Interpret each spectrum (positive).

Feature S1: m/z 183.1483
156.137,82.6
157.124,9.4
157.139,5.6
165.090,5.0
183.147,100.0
The ion is C10H19N2O+. It comes off at 198 s.

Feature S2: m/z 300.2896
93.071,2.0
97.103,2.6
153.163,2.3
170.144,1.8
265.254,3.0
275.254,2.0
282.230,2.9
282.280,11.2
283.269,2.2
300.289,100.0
Main product ions: 282.280 C18H36NO+, 265.254 C18H33O+. The ion is C18H38NO2+. It comes off at 433 s.

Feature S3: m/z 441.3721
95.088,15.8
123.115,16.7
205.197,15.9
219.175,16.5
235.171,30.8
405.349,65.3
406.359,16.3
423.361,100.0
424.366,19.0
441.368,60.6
Fragment formulas: 423.361 C30H47O+, 405.349 C30H45+. C30H49O2+; most likely C30H48O2 as [M+H]+. No structure assigned. It comes off at 456 s.

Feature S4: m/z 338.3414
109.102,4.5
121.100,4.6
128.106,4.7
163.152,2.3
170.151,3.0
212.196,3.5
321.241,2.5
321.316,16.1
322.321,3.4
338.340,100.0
Peaks explained: 321.316 C22H41O+, 128.106 C7H14NO+, 121.100 C9H13+, 109.102 C8H13+. The ion is C22H44NO+. It comes off at 505 s.

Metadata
Sample origin: Homo sapiens
Mass spectrometer: maXis
Sample: method: reverse phase C18, positive ESI, maXis II; treatment: decomposition of donor body outdoors; clinical group: deceased; material: skin swab; extract: 80% methanol
Project: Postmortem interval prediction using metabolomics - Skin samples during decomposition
